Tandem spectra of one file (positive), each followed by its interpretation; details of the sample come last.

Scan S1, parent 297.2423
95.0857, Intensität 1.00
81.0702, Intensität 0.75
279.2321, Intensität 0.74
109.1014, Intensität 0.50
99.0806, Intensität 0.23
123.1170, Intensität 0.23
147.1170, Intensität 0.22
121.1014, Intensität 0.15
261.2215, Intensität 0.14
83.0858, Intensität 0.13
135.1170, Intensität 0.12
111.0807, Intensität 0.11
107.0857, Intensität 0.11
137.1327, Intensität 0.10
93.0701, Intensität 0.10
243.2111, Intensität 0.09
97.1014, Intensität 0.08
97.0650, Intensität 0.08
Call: Composition C18H33O3+; not identified further. Elutes at 5.4 min.
Peak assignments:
m/z 81.0702 C6H9+
m/z 83.0858 C6H11+
m/z 93.0701 C7H9+
m/z 95.0857 C7H11+
m/z 97.0650 C6H9O+
m/z 97.1014 C7H13+
m/z 99.0806 C6H11O+
m/z 107.0857 C8H11+
m/z 109.1014 C8H13+
m/z 111.0807 C7H11O+
m/z 121.1014 C9H13+
m/z 123.1170 C9H15+
m/z 135.1170 C10H15+
m/z 137.1327 C10H17+
m/z 147.1170 C11H15+
m/z 243.2111 C18H27+ (loss of 3 H2O)
m/z 261.2215 C18H29O+ (loss of 2 H2O)
m/z 279.2321 C18H31O2+ (loss of H2O)

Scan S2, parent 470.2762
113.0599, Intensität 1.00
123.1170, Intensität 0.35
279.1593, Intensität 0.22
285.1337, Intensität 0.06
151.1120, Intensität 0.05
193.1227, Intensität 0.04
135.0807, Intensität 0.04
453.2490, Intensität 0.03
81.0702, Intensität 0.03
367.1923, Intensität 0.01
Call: Ion C24H40NO8+, likely [M+NH4]+ of C24H36O8; structure open. Elutes at 5.5 min.
Peak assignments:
m/z 113.0599 C6H9O2+
m/z 123.1170 C9H15+
m/z 135.0807 C9H11O+
m/z 151.1120 C10H15O+
m/z 193.1227 C12H17O2+
m/z 279.1593 C16H23O4+
m/z 285.1337 C14H21O6+

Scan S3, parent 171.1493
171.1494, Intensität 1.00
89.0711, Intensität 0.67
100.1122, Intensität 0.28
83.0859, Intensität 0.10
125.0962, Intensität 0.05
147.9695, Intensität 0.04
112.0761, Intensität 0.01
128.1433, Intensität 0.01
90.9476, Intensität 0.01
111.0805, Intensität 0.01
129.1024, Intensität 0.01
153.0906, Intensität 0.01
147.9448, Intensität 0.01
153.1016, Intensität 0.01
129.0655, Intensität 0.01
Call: Ion C9H19N2O+, likely [M+H]+ of C9H18N2O; structure open. Elutes at 7.2 min.
Peak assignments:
m/z 83.0859 C6H11+ (loss of C3H8N2O)
m/z 89.0711 C3H9N2O+ (loss of C6H10)
m/z 100.1122 C6H14N+ (loss of C3H5NO)
m/z 125.0962 C8H13O+ (loss of CH6N2)
m/z 171.1494 C9H19N2O+ (precursor)
Possible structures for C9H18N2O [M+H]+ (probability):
1-Cyclohexyl-3-ethylurea, CCNC(=O)NC1CCCCC1 (0.24)
2-amino-N-cyclohexylpropanamide, CC(N)C(=O)NC1CCCCC1 (0.07)
none of these (0.69)

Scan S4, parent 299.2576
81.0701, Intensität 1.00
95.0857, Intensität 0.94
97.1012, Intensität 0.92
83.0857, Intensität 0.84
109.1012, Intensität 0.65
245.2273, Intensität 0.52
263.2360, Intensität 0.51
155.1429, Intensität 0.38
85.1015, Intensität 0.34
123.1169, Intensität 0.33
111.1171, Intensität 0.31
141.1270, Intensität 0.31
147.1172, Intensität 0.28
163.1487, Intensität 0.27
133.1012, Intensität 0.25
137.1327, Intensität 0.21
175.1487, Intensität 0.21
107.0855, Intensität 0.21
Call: Composition C18H35O3+; not identified further. Elutes at 5.9 min.
Peak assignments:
m/z 81.0701 C6H9+
m/z 83.0857 C6H11+
m/z 85.1015 C6H13+
m/z 95.0857 C7H11+
m/z 97.1012 C7H13+
m/z 107.0855 C8H11+
m/z 109.1012 C8H13+
m/z 111.1171 C8H15+
m/z 123.1169 C9H15+
m/z 133.1012 C10H13+
m/z 137.1327 C10H17+
m/z 141.1270 C9H17O+
m/z 147.1172 C11H15+
m/z 155.1429 C10H19O+
m/z 163.1487 C12H19+
m/z 245.2273 C18H29+ (loss of 3 H2O)
m/z 263.2360 C18H31O+ (loss of 2 H2O)

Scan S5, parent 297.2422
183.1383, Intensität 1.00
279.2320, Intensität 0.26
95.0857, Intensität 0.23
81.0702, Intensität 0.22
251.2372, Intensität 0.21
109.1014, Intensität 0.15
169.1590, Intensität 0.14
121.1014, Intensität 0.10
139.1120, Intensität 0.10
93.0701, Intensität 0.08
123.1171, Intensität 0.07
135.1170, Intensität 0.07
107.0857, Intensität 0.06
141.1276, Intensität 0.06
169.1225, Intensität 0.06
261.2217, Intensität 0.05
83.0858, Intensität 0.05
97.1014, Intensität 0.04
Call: Composition C18H33O3+; not identified further. Elutes at 5.5 min.
Peak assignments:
m/z 81.0702 C6H9+
m/z 83.0858 C6H11+
m/z 93.0701 C7H9+
m/z 95.0857 C7H11+
m/z 97.1014 C7H13+
m/z 107.0857 C8H11+
m/z 109.1014 C8H13+
m/z 121.1014 C9H13+
m/z 123.1171 C9H15+
m/z 135.1170 C10H15+
m/z 139.1120 C9H15O+
m/z 141.1276 C9H17O+
m/z 169.1225 C10H17O2+
m/z 169.1590 C11H21O+
m/z 183.1383 C11H19O2+
m/z 251.2372 C17H31O+ (loss of CH2O2)
m/z 261.2217 C18H29O+ (loss of 2 H2O)
m/z 279.2320 C18H31O2+ (loss of H2O)

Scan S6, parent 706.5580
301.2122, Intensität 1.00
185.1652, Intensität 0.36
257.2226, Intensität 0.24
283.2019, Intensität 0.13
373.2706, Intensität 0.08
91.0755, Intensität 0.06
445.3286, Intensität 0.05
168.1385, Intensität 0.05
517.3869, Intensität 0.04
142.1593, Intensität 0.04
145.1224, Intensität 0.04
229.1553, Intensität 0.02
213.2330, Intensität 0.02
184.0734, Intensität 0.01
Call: No confident match or formula. Elutes at 5.9 min.

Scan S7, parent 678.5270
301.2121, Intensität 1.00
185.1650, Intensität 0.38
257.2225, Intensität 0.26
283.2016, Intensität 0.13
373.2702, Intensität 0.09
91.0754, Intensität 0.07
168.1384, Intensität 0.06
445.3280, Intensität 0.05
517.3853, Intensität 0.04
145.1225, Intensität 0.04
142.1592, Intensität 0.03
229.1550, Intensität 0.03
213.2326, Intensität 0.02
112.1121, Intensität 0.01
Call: Unknown. Elutes at 5.9 min.

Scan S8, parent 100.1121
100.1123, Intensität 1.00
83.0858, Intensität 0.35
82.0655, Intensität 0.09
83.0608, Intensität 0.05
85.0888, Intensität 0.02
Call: Composition C6H14N+; not identified further. Elutes at 9.7 min.
Peak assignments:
m/z 83.0858 C6H11+ (loss of NH3)
m/z 100.1123 C6H14N+ (precursor)

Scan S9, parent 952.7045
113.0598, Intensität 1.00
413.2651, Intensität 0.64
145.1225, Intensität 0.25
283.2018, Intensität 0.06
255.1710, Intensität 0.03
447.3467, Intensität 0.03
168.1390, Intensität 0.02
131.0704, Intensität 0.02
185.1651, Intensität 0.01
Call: Unassigned. Elutes at 6.1 min.

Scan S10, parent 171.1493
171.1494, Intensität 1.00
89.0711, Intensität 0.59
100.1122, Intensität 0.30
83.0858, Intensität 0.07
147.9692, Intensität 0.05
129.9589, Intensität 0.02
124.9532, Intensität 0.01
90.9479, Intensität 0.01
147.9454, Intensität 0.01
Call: Ion C9H19N2O+, likely [M+H]+ of C9H18N2O; structure open. Elutes at 7.4 min.
Peak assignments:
m/z 83.0858 C6H11+ (loss of C3H8N2O)
m/z 89.0711 C3H9N2O+ (loss of C6H10)
m/z 100.1122 C6H14N+ (loss of C3H5NO)
m/z 171.1494 C9H19N2O+ (precursor)
Possible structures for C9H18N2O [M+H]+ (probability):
1-Cyclohexyl-3-ethylurea, CCNC(=O)NC1CCCCC1 (0.24)
2-amino-N-cyclohexylpropanamide, CC(N)C(=O)NC1CCCCC1 (0.07)
none of these (0.69)

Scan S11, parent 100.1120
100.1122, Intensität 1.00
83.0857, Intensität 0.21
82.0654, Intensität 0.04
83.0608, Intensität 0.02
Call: Composition C6H14N+; not identified further. Elutes at 7.3 min.
Peak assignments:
m/z 83.0857 C6H11+ (loss of NH3)
m/z 100.1122 C6H14N+ (precursor)

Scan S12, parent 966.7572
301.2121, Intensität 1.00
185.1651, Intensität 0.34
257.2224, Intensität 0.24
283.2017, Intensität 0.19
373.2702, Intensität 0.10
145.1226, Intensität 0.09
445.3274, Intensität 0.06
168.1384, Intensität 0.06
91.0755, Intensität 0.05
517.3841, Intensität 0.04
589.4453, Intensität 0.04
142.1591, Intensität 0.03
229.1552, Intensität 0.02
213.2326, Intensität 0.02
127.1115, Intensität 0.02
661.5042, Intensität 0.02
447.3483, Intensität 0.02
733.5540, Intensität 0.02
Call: Unassigned. Elutes at 7.2 min.

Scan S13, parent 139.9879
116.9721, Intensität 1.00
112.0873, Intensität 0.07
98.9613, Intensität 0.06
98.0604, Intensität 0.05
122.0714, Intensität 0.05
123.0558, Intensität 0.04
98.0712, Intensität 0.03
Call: Unassigned. Elutes at 7.3 min.

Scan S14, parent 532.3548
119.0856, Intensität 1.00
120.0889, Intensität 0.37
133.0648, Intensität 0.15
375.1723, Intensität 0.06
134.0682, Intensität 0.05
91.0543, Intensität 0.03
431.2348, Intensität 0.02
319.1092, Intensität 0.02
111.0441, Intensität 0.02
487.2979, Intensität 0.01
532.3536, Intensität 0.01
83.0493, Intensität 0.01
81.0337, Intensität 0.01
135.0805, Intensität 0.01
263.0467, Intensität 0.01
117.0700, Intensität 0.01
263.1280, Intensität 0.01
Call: Unassigned. Elutes at 6.5 min.

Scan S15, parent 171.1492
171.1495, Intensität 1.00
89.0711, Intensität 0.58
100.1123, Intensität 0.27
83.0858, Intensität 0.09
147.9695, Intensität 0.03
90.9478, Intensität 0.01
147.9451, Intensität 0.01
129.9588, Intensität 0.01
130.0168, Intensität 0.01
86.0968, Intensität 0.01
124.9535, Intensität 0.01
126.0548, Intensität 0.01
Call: Ion C9H19N2O+, likely [M+H]+ of C9H18N2O; structure open. Elutes at 7.3 min.
Peak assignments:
m/z 83.0858 C6H11+ (loss of C3H8N2O)
m/z 89.0711 C3H9N2O+ (loss of C6H10)
m/z 100.1123 C6H14N+ (loss of C3H5NO)
m/z 171.1495 C9H19N2O+ (precursor)
Possible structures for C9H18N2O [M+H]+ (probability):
1-Cyclohexyl-3-ethylurea, CCNC(=O)NC1CCCCC1 (0.24)
2-amino-N-cyclohexylpropanamide, CC(N)C(=O)NC1CCCCC1 (0.07)
none of these (0.69)

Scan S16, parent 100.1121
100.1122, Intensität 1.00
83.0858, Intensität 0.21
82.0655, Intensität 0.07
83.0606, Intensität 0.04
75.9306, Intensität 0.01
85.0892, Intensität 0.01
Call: Composition C6H14N+; not identified further. Elutes at 7.2 min.
Peak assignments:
m/z 83.0858 C6H11+ (loss of NH3)
m/z 100.1122 C6H14N+ (precursor)

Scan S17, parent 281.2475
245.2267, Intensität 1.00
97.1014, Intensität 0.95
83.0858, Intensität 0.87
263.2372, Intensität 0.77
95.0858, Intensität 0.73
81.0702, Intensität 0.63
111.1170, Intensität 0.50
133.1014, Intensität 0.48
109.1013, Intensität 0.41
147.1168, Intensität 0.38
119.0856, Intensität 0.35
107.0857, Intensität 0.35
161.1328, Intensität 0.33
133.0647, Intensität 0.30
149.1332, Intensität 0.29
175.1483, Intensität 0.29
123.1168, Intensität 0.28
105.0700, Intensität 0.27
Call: Ion C18H33O2+, likely [M+H]+ of C18H32O2; structure open. Class: Fatty Acyls. Elutes at 5.4 min.
Peak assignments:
m/z 81.0702 C6H9+
m/z 83.0858 C6H11+
m/z 95.0858 C7H11+
m/z 97.1014 C7H13+
m/z 105.0700 C8H9+
m/z 107.0857 C8H11+
m/z 109.1013 C8H13+
m/z 111.1170 C8H15+
m/z 119.0856 C9H11+
m/z 123.1168 C9H15+
m/z 133.1014 C10H13+
m/z 147.1168 C11H15+
m/z 149.1332 C11H17+
m/z 245.2267 C18H29+ (loss of 2 H2O)
m/z 263.2372 C18H31O+ (loss of H2O)

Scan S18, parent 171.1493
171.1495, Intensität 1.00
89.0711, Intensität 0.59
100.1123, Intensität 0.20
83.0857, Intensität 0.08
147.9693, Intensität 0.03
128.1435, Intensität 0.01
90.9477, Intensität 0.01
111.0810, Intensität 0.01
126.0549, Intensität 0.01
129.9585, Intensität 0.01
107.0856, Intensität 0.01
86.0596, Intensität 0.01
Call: Ion C9H19N2O+, likely [M+H]+ of C9H18N2O; structure open. Elutes at 6.9 min.
Peak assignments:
m/z 83.0857 C6H11+ (loss of C3H8N2O)
m/z 89.0711 C3H9N2O+ (loss of C6H10)
m/z 100.1123 C6H14N+ (loss of C3H5NO)
m/z 171.1495 C9H19N2O+ (precursor)
Possible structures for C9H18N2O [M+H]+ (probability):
1-Cyclohexyl-3-ethylurea, CCNC(=O)NC1CCCCC1 (0.24)
2-amino-N-cyclohexylpropanamide, CC(N)C(=O)NC1CCCCC1 (0.07)
none of these (0.69)

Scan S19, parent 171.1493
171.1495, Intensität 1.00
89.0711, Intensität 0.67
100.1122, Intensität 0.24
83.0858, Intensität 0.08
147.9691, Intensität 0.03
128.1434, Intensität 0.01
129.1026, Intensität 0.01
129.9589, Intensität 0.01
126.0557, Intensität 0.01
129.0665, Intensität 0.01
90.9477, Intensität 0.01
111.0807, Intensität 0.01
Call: Ion C9H19N2O+, likely [M+H]+ of C9H18N2O; structure open. Elutes at 7.0 min.
Peak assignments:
m/z 83.0858 C6H11+ (loss of C3H8N2O)
m/z 89.0711 C3H9N2O+ (loss of C6H10)
m/z 100.1122 C6H14N+ (loss of C3H5NO)
m/z 171.1495 C9H19N2O+ (precursor)
Possible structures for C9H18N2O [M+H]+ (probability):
1-Cyclohexyl-3-ethylurea, CCNC(=O)NC1CCCCC1 (0.24)
2-amino-N-cyclohexylpropanamide, CC(N)C(=O)NC1CCCCC1 (0.07)
none of these (0.69)

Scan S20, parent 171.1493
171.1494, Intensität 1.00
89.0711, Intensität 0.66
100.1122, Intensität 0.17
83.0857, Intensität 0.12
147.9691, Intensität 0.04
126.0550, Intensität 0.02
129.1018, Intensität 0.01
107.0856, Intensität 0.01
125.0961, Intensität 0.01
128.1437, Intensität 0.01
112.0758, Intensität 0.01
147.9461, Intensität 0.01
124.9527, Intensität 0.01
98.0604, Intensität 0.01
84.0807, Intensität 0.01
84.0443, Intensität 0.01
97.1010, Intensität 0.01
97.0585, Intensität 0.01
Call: Ion C9H19N2O+, likely [M+H]+ of C9H18N2O; structure open. Elutes at 6.6 min.
Peak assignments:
m/z 83.0857 C6H11+ (loss of C3H8N2O)
m/z 89.0711 C3H9N2O+ (loss of C6H10)
m/z 100.1122 C6H14N+ (loss of C3H5NO)
m/z 171.1494 C9H19N2O+ (precursor)
Possible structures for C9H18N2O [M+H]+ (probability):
1-Cyclohexyl-3-ethylurea, CCNC(=O)NC1CCCCC1 (0.24)
2-amino-N-cyclohexylpropanamide, CC(N)C(=O)NC1CCCCC1 (0.07)
none of these (0.69)

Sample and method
Organism: Homo sapiens
Mass spectrometer: Q Exactive
Clinical group: no disease reported
Method: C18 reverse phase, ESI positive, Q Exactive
Material: tooth powder
Extract: methanol-water (1:1)
Data set: phase2 1000 teeth
